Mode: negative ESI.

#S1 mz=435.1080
major (20-100%):
61.9883, 177.0191 [C9H5O4-], 189.0191, 217.0141, 341.0663 [C18H13O7- (loss of C6H6O)], 435.1070 [C24H19O8- (precursor)]
minor (0-20%):
109.0295 [C6H5O2-], 123.0452 [C7H7O2-], 219.0295 [C11H7O5-], 231.0296 [C12H7O5-]
Ion formula C24H19O8-; adduct and structure open. Likely class: Flavonoids. Estimated probability 1.00. Energy setting: 27.5.

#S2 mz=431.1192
major (20-100%):
153.0193 [C7H5O4-], 195.0297 [C9H7O5-], 255.0507 [C11H11O7-], 431.1187 [C18H23O12- (precursor)]
minor (0-20%):
59.0138 [C2H3O2-], 109.0295 [C6H5O2-], 125.0245 [C6H5O3-], 152.0117 [C7H4O4-•], 169.0143 [C7H5O5-], 295.1031 [C11H19O9-]
Ion C18H23O12-, likely [M-H]- of C18H24O12; structure open. Estimated probability 0.99. Energy setting: 27.5.

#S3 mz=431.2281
major (20-100%):
59.0138 [C2H3O2-], 285.0401
minor (0-20%):
71.0138 [C3H3O2-], 85.0295 [C4H5O2-], 89.0244 [C3H5O3-], 113.0244 [C5H5O3-], 227.0348 [C13H7O4-], 255.0296, 284.0325, 371.2071 [C19H31O7- (loss of C2H4O2)]
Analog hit: Megastigm-5-en-4-one 9-glucoside | CC1=C(CCC(C)OC2OC(CO)C(O)C(O)C2O)C(C)(C)CCC1=O | [M+HCOO]- | delta +14.0157 | +CH2. That gives C20H34O7 ([M+HCOO]-). Probably one more CH2 (methylated form or homolog); the site is not known. Treat the relationship as a lead only. Energy setting: 27.5.

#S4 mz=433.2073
major (20-100%):
59.0138 [C2H3O2-], 433.2072 [C20H33O10- (precursor)]
minor (0-20%):
71.0138 [C3H3O2-], 85.0294 [C4H5O2-], 89.0244 [C3H5O3-], 101.0244 [C4H5O3-], 113.0242 [C5H5O3-], 119.0349 [C4H7O4-], 209.1544 [C13H21O2-], 253.1442
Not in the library, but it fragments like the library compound (CC(=CCC(COC1OC(CO)C(O)C(O)C1O)C(C)C(=O)O)CC1CC(C)C(=O)O1) offset by -12.0000 = -C. That gives C20H34O10 ([M-H]-). The formula is firmer than the structure. Energy setting: 27.5.

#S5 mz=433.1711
major (20-100%):
59.0138 [C2H3O2-]
minor (0-20%):
71.0138 [C3H3O2-], 101.0243 [C4H5O3-], 125.0243, 161.0453 [C6H9O5-], 167.1076, 181.0505 [C9H9O4-], 196.0739, 211.0974 [C11H15O4-], 373.1512
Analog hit: 2-[(4-hydroxy-3,5-dimethoxyphenyl)methoxy]-6-(hydroxymethyl)oxane-3,4,5-triol | COc1cc(COC2OC(CO)C(O)C(O)C2O)cc(OC)c1O | [M+CH3COO]- | delta +28.0313 | +C2H4. Ion C19H29O11-, neutral C17H26O9. Treat the relationship as a lead only. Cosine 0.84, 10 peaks. Energy setting: 27.5.

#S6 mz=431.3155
major (20-100%):
431.3163 [C27H43O4- (precursor)]
minor (0-20%):
59.0137 [C2H3O2-], 71.0501 [C4H7O-], 145.0294 [C9H5O2-], 291.2341 [C19H31O2-], 341.2493 [C23H33O2- (loss of C4H10O2)], 355.2633, 357.2796 [C24H37O2- (loss of C3H6O2)], 359.2950 [C24H39O2- (loss of C3H4O2)], 403.2838
Ion formula C27H43O4-; adduct and structure open. Estimated probability 1.00. Energy setting: 27.5.

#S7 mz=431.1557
major (20-100%):
59.0138 [C2H3O2-], 71.0138 [C3H3O2-], 85.0294 [C4H5O2-], 113.0244 [C5H5O3-], 155.1077 [C9H15O2-], 431.1550 [C19H27O11- (precursor)]
minor (0-20%):
75.0087 [C2H3O3-], 87.0086 [C3H3O3-], 99.0088 [C4H3O3-], 137.0971 [C9H13O-]
Ion C19H27O11-, likely [M-H]- of C19H28O11; structure open. Estimated probability 0.95. Energy setting: 27.5.

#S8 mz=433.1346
major (20-100%):
169.0141 [C7H5O5-], 433.1344 [C18H25O12- (precursor)]
minor (0-20%):
59.0138 [C2H3O2-], 71.0138 [C3H3O2-], 89.0244 [C3H5O3-], 101.0243 [C4H5O3-], 123.0088, 125.0244 [C6H5O3-], 139.0038, 151.0035
Ion C18H25O12-, likely [M-H]- of C18H26O12; structure open. Estimated probability 0.99. Energy setting: 27.5.

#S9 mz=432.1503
major (20-100%):
138.0560 [C7H8NO2-]
minor (0-20%):
59.0138 [C2H3O2-], 71.0138, 89.0244 [C3H5O3-], 123.0326, 125.0244, 131.0350, 139.0595, 300.1087, 432.1528 [C18H26NO11- (precursor)]
Ion C18H26NO11-, likely [M-H]- of C18H27NO11; structure open. Estimated probability 0.99. Energy setting: 27.5.

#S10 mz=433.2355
major (20-100%):
78.9590 [O3P-], 152.9958 [C3H6O5P-]
minor (0-20%):
59.0138 [C2H3O2-], 96.9696 [H2O4P-], 150.9800, 153.9991, 171.0064 [C3H8O6P-], 279.2328, 433.2349 [C21H38O7P- (precursor)]
Ion C21H38O7P-, likely [M-H]- of C21H39O7P; structure open. Likely class: Glycerophospholipids. Estimated probability 1.00. Energy setting: 27.5.

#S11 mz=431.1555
major (20-100%):
59.0138 [C2H3O2-], 89.0244 [C3H5O3-], 431.1583 [C19H27O11- (precursor)]
minor (0-20%):
71.0138 [C3H3O2-], 101.0245 [C4H5O3-], 125.0245 [C6H5O3-], 169.0141, 209.0817, 211.0247, 271.0457
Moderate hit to osmanthuside H, OCC1(O)COC(OCC2OC(OCCc3ccc(O)cc3)C(O)C(O)C2O)C1O; C19H28O11 as [M-H]-. The formula is firmer than the structure. Compound class: Organooxygen compounds. Energy setting: 27.5.

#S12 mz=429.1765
major (20-100%):
59.0138 [C2H3O2-], 223.1337 [C13H19O3-], 267.1235 [C14H19O5-]
minor (0-20%):
71.0138 [C3H3O2-], 89.0244 [C3H5O3-], 101.0244 [C4H5O3-], 107.0502 [C7H7O-], 161.0973 [C11H13O-], 187.1126 [C13H15O-], 429.1742 [C20H29O10- (precursor)]
Ion C20H29O10-, likely [M-H]- of C20H30O10; structure open. Estimated probability 0.99. Energy setting: 27.5.

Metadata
Study organism: Camellia sinensis
Acquired on: Q Exactive
Dataset: Reference metabolome of Camellia sinensis, several tissues, redundant spectra removed
